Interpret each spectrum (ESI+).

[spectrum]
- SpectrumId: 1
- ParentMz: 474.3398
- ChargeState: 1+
81.0695=8[C6H9+] 83.0851=42[C6H11+]
87.0436=19[C4H7O2+] 89.0592=100
91.0536=8[C7H7+] 93.0693=8[C7H9+]
95.0849=12[C7H11+] 105.0692=7[C8H9+]
107.0848=10[C8H11+] 109.1004=10[C8H13+]
119.0846=10[C9H11+] 121.0640=28[C8H9O+]
121.1003=7[C9H13+] 125.1316=57[C9H17+]
133.0640=28[C9H9O+] 133.0850=73
135.0793=9[C9H11O+] 145.1005=7[C11H13+]
147.0794=37[C10H11O+] 149.0952=13[C10H13O+]
159.1161=6[C12H15+] 161.0951=25[C11H13O+]
165.0900=15[C10H13O2+] 175.1107=19[C12H15O+]
177.1110=8 191.1051=9[C12H15O2+]
193.1214=9[C12H17O2+] 205.1211=11[C13H17O2+]
219.1364=7[C14H19O2+] 245.1885=22[C17H25O+]
289.2145=22 315.1781=66[C16H27O6+]
341.1933=11 355.2095=10
369.2251=7 439.3027=48[C25H43O6+]
Interpretation: Likely formula C25H44O7 ([M+NH4]+, ion C25H48NO7+). Likely class: Benzene and substituted derivatives. Retention 556 s.

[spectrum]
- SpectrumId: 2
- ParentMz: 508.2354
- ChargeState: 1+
83.0851=5[C6H11+] 93.0693=3
95.0849=3 111.0798=5[C7H11O+]
117.0539=4[C5H9O3+] 121.0639=3
139.0744=5[C8H11O2+] 157.0851=15[C8H13O3+]
159.0642=100[C7H11O4+] 175.0954=15[C8H15O4+]
213.1106=6[C11H17O4+] 255.1210=3
273.1313=5[C13H21O6+] 315.1418=27[C15H23O7+]
431.1884=21[C20H31O10+]
Interpretation: Likely formula C22H34O12 ([M+NH4]+, ion C22H38NO12+). Likely class: Carboxylic acids and derivatives. Retention 557 s.

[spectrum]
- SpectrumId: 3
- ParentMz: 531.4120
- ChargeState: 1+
79.0538=8[C6H7+] 81.0695=27[C6H9+]
83.0852=5[C6H11+] 84.0803=12[C5H10N+]
85.0643=5[C5H9O+] 88.0752=19[C4H10NO+]
93.0693=16[C7H9+] 95.0485=7[C6H7O+]
95.0849=27[C7H11+] 105.0691=6[C8H9+]
107.0848=21[C8H11+] 109.0643=6[C7H9O+]
109.1004=30[C8H13+] 112.0749=18[C6H10NO+]
114.0906=49[C6H12NO+] 119.0848=6[C9H11+]
121.1004=14[C9H13+] 123.1159=16[C9H15+]
130.0854=20[C6H12NO2+] 133.1001=6[C10H13+]
135.1159=16[C10H15+] 137.1312=8[C10H17+]
138.1268=8[C9H16N+] 145.1001=6[C11H13+]
147.1118=100[C6H15N2O2+] 149.1317=20[C11H17+]
159.0643=6[C7H11O4+] 159.1134=9
191.1016=7[C7H15N2O4+] 197.1636=20[C11H21N2O+]
215.1741=49[C11H23N2O2+] 318.2766=8[C21H36NO+]
351.2987=9[C21H39N2O2+] 419.3604=89[C26H47N2O2+]
463.3492=12[C27H47N2O4+] 487.4224=64[C31H55N2O2+]
Interpretation: The ion is C32H55N2O4+. Likely class: Prenol lipids. Retention 557 s.

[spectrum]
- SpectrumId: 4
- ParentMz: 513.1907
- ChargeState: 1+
81.0695=7[C6H9+] 83.0487=3[C5H7O+]
83.0851=3[C6H11+] 85.0644=5[C5H9O+]
93.0694=8[C7H9+] 95.0485=5[C6H7O+]
95.0849=9[C7H11+] 97.0641=5[C6H9O+]
105.0694=6[C8H9+] 107.0847=7[C8H11+]
109.0642=5[C7H9O+] 109.1006=7[C8H13+]
117.0537=4[C5H9O3+] 119.0848=7[C9H11+]
121.1004=8[C9H13+] 123.0797=3[C8H11O+]
123.1159=3[C9H15+] 131.0849=4[C10H11+]
133.1003=4[C10H13+] 135.0793=5[C9H11O+]
135.1159=3[C10H15+] 145.1007=4[C11H13+]
147.1162=4[C11H15+] 149.0952=6[C10H13O+]
157.0851=3[C8H13O3+] 159.0642=10[C7H11O4+]
159.1160=4[C12H15+] 163.1109=4[C11H15O+]
197.0775=11[C8H14NaO4+] 213.1105=3[C11H17O4+]
295.1130=15[C13H20NaO6+] 355.1342=48[C15H24NaO8+]
393.1488=15[C18H26NaO8+] 453.1700=45[C20H30NaO10+]
495.2692=3 513.1909=100[C22H34NaO12+ (precursor)]
Interpretation: Likely formula C22H34O12 ([M+Na]+, ion C22H34NaO12+). Likely class: Carboxylic acids and derivatives. Retention 558 s.

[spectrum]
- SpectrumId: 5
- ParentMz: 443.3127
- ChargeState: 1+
81.0695=91[C6H9+] 83.0851=54[C6H11+]
93.0693=61[C7H9+] 95.0849=100[C7H11+]
97.1006=32 105.0691=48[C8H9+]
107.0848=91[C8H11+] 109.0640=29
109.1004=91[C8H13+] 119.0846=57[C9H11+]
121.1003=72[C9H13+] 123.0796=32
123.1160=88[C9H15+] 127.1110=29
131.0846=42[C10H11+] 133.1002=52[C10H13+]
135.1159=53[C10H15+] 137.1314=36[C10H17+]
143.0845=31[C11H11+] 145.1003=52[C11H13+]
147.1159=46[C11H15+] 149.0952=28
149.1315=28[C11H17+] 157.1002=43[C12H13+]
159.1158=46[C12H15+] 161.0950=26[C11H13O+]
161.1313=31[C12H17+] 171.1156=34[C13H15+]
173.0950=34[C12H13O+] 173.1315=31[C13H17+]
175.1108=26 185.1311=32[C14H17+]
197.1312=25[C15H17+] 267.1724=26
407.2905=48[C28H39O2+] 425.2990=75
Interpretation: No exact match. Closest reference: Bufalin, CC12CCC(O)CC1CCC1C2CCC2(C)C(c3ccc(=O)oc3)CCC12O ([M+H]+ 387.2530), shifted by +56.0626 (+C4H8). Likely C28H42O4, observed as [M+H]+. Treat the relationship as a lead only. Retention 558 s.

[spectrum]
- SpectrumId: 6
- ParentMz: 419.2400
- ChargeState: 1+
79.0538=5[C6H7+] 81.0695=20[C6H9+]
83.0487=4 83.0851=6[C6H11+]
85.0643=7[C5H9O+] 93.0693=4
95.0484=3 95.0849=8[C7H11+]
97.0642=4 97.1006=5[C7H13+]
105.0691=4[C8H9+] 107.0848=27[C8H11+]
109.0640=4[C7H9O+] 109.1005=35[C8H13+]
111.1161=10[C8H15+] 119.0847=4[C9H11+]
121.1004=5[C9H13+] 123.0795=3
125.0953=100[C8H13O+] 127.1109=78[C8H15O+]
129.1265=7[C8H17O+] 133.1002=5[C10H13+]
135.1159=5[C10H15+] 145.1007=5[C11H13+]
145.1212=19[C8H17O2+] 147.1158=4
149.0224=24[C8H5O3+] 149.0954=3
157.1001=3 159.1157=4
161.1318=3 167.0328=4
173.1311=3 213.0901=3
355.2230=3 419.2372=8[C24H35O6+ (precursor)]
Interpretation: Tentative composition C24H35O6+. Retention 559 s.

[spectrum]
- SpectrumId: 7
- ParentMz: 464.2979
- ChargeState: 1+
81.0695=34[C6H9+] 83.0487=24[C5H7O+]
93.0693=32[C7H9+] 95.0849=46[C7H11+]
106.0491=50[C3H8NO3+] 107.0848=61[C8H11+]
109.1005=100[C8H13+] 117.0538=61[C5H9O3+]
119.0847=30[C9H11+] 121.1003=78[C9H13+]
123.1160=30[C9H15+] 133.1002=48[C10H13+]
135.0795=27[C9H11O+] 135.1158=87[C10H15+]
145.1002=36[C11H13+] 147.1158=45[C11H15+]
149.0951=22[C10H13O+] 149.1316=22[C11H17+]
151.1107=72[C10H15O+] 157.1003=24[C12H13+]
159.0643=22[C7H11O4+] 159.1158=52[C12H15+]
161.1314=30[C12H17+] 163.1108=21[C11H15O+]
171.1156=47[C13H15+] 173.1313=40[C13H17+]
177.1261=25[C12H17O+] 185.1312=45[C14H17+]
214.1425=30[C11H20NO3+] 235.1675=22[C15H23O2+]
241.1936=34[C18H25+] 271.1885=39[C15H27O4+]
346.2357=34[C21H32NO3+] 369.2250=50[C20H33O6+]
428.2770=76[C26H38NO4+] 446.2870=64[C26H40NO5+]
Interpretation: The ion is C26H42NO6+. Retention 559 s.

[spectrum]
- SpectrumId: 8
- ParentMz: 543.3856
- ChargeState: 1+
81.0694=36[C6H9+] 85.0643=30[C5H9O+]
93.0693=34[C7H9+] 95.0849=35[C7H11+]
101.0590=77[C5H9O2+] 105.0691=28[C8H9+]
107.0847=59[C8H11+] 109.0640=26[C7H9O+]
109.1004=51[C8H13+] 119.0848=34[C9H11+]
121.1003=41[C9H13+] 123.0797=26[C8H11O+]
125.0952=57[C8H13O+] 127.1109=77[C8H15O+]
133.1002=27[C10H13+] 135.0795=26[C9H11O+]
145.1002=28[C11H13+] 147.1159=42[C11H15+]
149.0951=70[C10H13O+] 155.1056=63[C9H15O2+]
161.0952=24[C11H13O+] 163.1107=41[C11H15O+]
165.1265=51[C11H17O+] 175.1469=31[C13H19+]
183.1368=33[C11H19O2+] 193.1574=77[C13H21O+]
211.1676=64[C13H23O2+] 215.1411=24[C15H19O+]
221.1519=57[C14H21O2+] 301.2148=27
319.2247=38 383.2162=64
453.3344=46[C30H45O3+] 471.3440=95[C30H47O4+]
489.3553=100[C30H49O5+] 507.3690=42
Interpretation: Likely formula C30H54O8 ([M+H]+, ion C30H55O8+). Retention 560 s.

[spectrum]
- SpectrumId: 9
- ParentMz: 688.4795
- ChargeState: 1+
103.0747=13[C5H11O2+] 115.0745=3
117.0902=15[C6H13O2+] 131.0694=100[C6H11O3+]
175.1317=7[C9H19O3+] 189.1108=6[C9H17O4+]
247.1522=2
Interpretation: Likely formula C33H66O13 ([M+NH4]+, ion C33H70NO13+). Retention 561 s.
Ranked candidates for C33H66O13 [M+NH4]+: CC(O)COC(C)COC(C)COC(C)COC(C)COC(C)COC(C)COC(C)COC(C)COC(C)COC(C)C(=O)O (in silico), p=12%; CC(O)COC(C)COC(C)COC(C)COC(C)COC(C)COC(C)COC(C)COC(C)COC(C)COCCC(=O)O, p=6%; other, p=82%

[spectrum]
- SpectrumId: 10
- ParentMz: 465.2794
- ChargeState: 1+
109.1005=1 111.0045=1
167.1033=2[C8H16NaO2+] 195.0616=1
195.0980=2[C9H16NaO3+] 233.1498=1
237.1082=2[C11H18NaO4+] 251.1603=1
259.1654=1 277.1758=1
303.1912=9[C17H28NaO3+] 321.1648=8[C16H26NaO5+]
321.2018=15[C17H30NaO4+] 339.1758=3[C16H28NaO6+]
359.2535=3[C21H36NaO3+] 361.1962=2[C19H30NaO5+]
377.2643=1 385.2688=1
429.2549=1 447.2688=39[C24H40NaO6+]
465.2795=100[C24H42NaO7+ (precursor)]
Interpretation: Likely formula C24H42O7 ([M+Na]+, ion C24H42NaO7+). Retention 562 s.

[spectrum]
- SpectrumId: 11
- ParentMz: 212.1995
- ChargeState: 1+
81.0696=7[C6H9+] 82.0730=4
83.0851=29[C6H11+] 85.0641=2
88.9521=12 90.0911=2
93.0697=4[C7H9+] 95.0848=13[C7H11+]
96.0882=4 97.0639=5[C6H9O+]
97.1006=32[C7H13+] 98.9836=20
107.0850=7[C8H11+] 109.1007=6[C8H13+]
110.1042=2 111.1160=10[C8H15+]
116.9850=2 124.1198=3
128.1061=4 134.1037=3
135.1160=17[C10H15+] 147.9887=6
149.1316=3 152.1498=3
153.1264=26[C10H17O+] 160.0632=3
170.1893=100[C11H24N+] 171.1371=5
176.1497=4 180.0793=2
184.1681=4 212.1995=85[C13H26NO+ (precursor)]
Interpretation: The ion is C13H26NO+. Retention 563 s.
Ranked candidates for C13H25NO [M+H]+: CCCC1CCC2C(CCC(O)C2C)N1, p=6%; N-undec-10-enylacetamide, C=CCCCCCCCCCNC(C)=O, p=4%; other, p=90%

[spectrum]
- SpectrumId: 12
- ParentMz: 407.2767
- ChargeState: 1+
79.0539=9[C6H7+] 81.0695=45[C6H9+]
83.0487=10[C5H7O+] 85.0644=10[C5H9O+]
91.0537=9[C7H7+] 93.0693=29[C7H9+]
95.0485=63[C6H7O+] 95.0849=34[C7H11+]
97.0642=11[C6H9O+] 105.0693=21[C8H9+]
107.0849=25[C8H11+] 109.0641=24[C7H9O+]
109.1005=100[C8H13+] 111.0797=11[C7H11O+]
119.0848=17[C9H11+] 121.0640=9[C8H9O+]
121.1004=36[C9H13+] 123.1160=45[C9H15+]
133.1003=19[C10H13+] 135.1159=32[C10H15+]
145.1003=29[C11H13+] 147.1160=14[C11H15+]
149.0225=13[C8H5O3+] 149.1315=9[C11H17+]
151.1108=42[C10H15O+] 155.0693=19[C8H11O3+]
157.1001=13[C12H13+] 159.1159=29[C12H15+]
161.1315=13[C12H17+] 177.1264=9[C12H17O+]
177.1628=9[C13H21+] 183.1156=10[C14H15+]
187.1105=10[C13H15O+] 193.1575=32[C13H21O+]
205.1210=28[C13H17O2+] 389.2711=9
Interpretation: The ion is C24H39O5+. Retention 563 s.

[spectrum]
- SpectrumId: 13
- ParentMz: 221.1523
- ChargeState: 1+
81.0695=2[C6H9+] 83.0851=1
85.0280=2[C4H5O2+] 93.0693=2[C7H9+]
95.0849=3[C7H11+] 105.0692=3[C8H9+]
107.0848=2[C8H11+] 109.0641=2[C7H9O+]
109.1006=2[C8H13+] 111.0797=1
119.0848=5[C9H11+] 121.1004=3[C9H13+]
123.0797=2[C8H11O+] 123.1161=1
125.0587=1 133.1003=11[C10H13+]
135.0795=1 135.1158=2[C10H15+]
137.0954=1 137.1317=1
145.1002=2[C11H13+] 147.0797=1
147.1157=1 151.0744=7[C9H11O2+]
159.1160=1 161.0959=1
161.1315=34[C12H17+] 163.1109=2[C11H15O+]
165.0900=2[C10H13O2+] 175.1471=3[C13H19+]
177.1623=1 179.1419=4[C12H19O+]
185.1312=2[C14H17+] 203.1417=3[C14H19O+]
203.1782=1 221.1523=100[C14H21O2+ (precursor)]
Interpretation: The ion is C14H21O2+. Retention 563 s.

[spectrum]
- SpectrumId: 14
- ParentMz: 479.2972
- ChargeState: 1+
81.0695=42[C6H9+] 85.0643=12[C5H9O+]
93.0693=36[C7H9+] 95.0486=55[C6H7O+]
95.0849=29[C7H11+] 105.0693=27[C8H9+]
107.0849=31[C8H11+] 109.0641=34[C7H9O+]
109.1005=76[C8H13+] 119.0848=22[C9H11+]
121.0639=13[C8H9O+] 121.1004=31[C9H13+]
123.1160=44[C9H15+] 131.0846=14[C10H11+]
133.1003=19[C10H13+] 135.0797=13[C9H11O+]
135.1160=17[C10H15+] 137.0588=11[C8H9O2+]
145.1003=71[C11H13+] 147.1159=19[C11H15+]
151.1108=41[C10H15O+] 155.0692=12[C8H11O3+]
157.1001=14[C12H13+] 159.1159=43[C12H15+]
161.1315=15[C12H17+] 163.1107=14[C11H15O+]
177.1627=17[C13H21+] 183.1156=20[C14H15+]
187.1106=17[C13H15O+] 193.1575=100[C13H21O+]
201.1261=15[C14H17O+] 205.1211=45[C13H17O2+]
219.1729=11[C15H23O+] 229.1212=20[C15H17O2+]
263.1991=14[C17H27O2+] 479.2973=70[C27H43O7+ (precursor)]
Interpretation: The ion is C27H43O7+. Retention 565 s.

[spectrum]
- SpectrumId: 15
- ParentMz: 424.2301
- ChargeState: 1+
83.0851=3 97.0642=2
109.1006=35[C8H13+] 115.0747=27[C6H11O2+]
127.1110=100[C8H15O+]
Interpretation: Tentative composition C22H34NO7+. Retention 567 s.

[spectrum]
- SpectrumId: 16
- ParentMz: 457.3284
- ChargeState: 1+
81.0695=100[C6H9+] 83.0852=37[C6H11+]
93.0693=40[C7H9+] 95.0850=70[C7H11+]
97.0642=18[C6H9O+] 97.1006=25[C7H13+]
105.0692=26[C8H9+] 107.0849=57[C8H11+]
109.0642=18[C7H9O+] 109.1006=67[C8H13+]
111.0798=20[C7H11O+] 119.0848=31[C9H11+]
121.1004=51[C9H13+] 123.0797=18[C8H11O+]
123.1161=37[C9H15+] 125.0954=19[C8H13O+]
131.0848=19[C10H11+] 133.1003=33[C10H13+]
135.1160=40[C10H15+] 137.1316=31[C10H17+]
145.1003=28[C11H13+] 147.1159=25[C11H15+]
149.1317=24[C11H17+] 157.1005=21[C12H13+]
159.1160=30[C12H15+] 161.1315=21[C12H17+]
171.1159=17[C13H15+] 173.0952=24[C12H13O+]
173.1315=21[C13H17+] 175.1109=17[C12H15O+]
315.1941=48[C20H27O3+] 357.2410=23[C23H33O3+]
369.2398=24[C24H33O3+] 421.3105=29
439.3194=93 457.3283=57[C29H45O4+ (precursor)]
Interpretation: The ion is C29H45O4+. Retention 568 s.

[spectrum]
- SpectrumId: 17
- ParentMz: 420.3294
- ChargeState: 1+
79.0540=3 81.0696=5[C6H9+]
83.0852=16[C6H11+] 89.0592=32
91.0536=3 93.0694=14[C7H9+]
95.0850=22[C7H11+] 97.0643=5[C6H9O+]
97.1006=3 105.0692=2
107.0697=6[C4H11O3+] 107.0849=29[C8H11+]
109.1006=17[C8H13+] 111.0798=2
119.0848=7[C9H11+] 121.1005=24[C9H13+]
123.1161=4 125.0954=10[C8H13O+]
126.0988=2 133.0851=17
135.0803=3 135.1160=100[C10H15+]
137.1316=2 149.1316=11[C11H17+]
151.0956=18[C6H15O4+] 153.1265=12[C10H17O+]
177.1111=4 191.1783=40[C14H23+]
193.1213=3 195.1216=61[C8H19O5+]
209.1888=6[C14H25O+] 257.1734=2
Interpretation: Likely formula C22H42O6 ([M+NH4]+, ion C22H46NO6+). Retention 569 s.

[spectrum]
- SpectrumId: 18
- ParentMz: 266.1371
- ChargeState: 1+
178.0489=2 196.0593=60[C9H10NO4+]
224.0905=100[C11H14NO4+] 266.1371=22[C14H20NO4+ (precursor)]
Interpretation: The ion is C14H20NO4+. Retention 569 s.

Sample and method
Source given for the study: environmental samples
Acquired on: Q Exactive
Preparation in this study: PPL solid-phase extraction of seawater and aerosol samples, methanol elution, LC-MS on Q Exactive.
Sample: time: bloom 2A; extract: PPL solid-phase extraction, methanol elution
Dataset: IIN - MART2018 Sea Spray Aerosol
Accession: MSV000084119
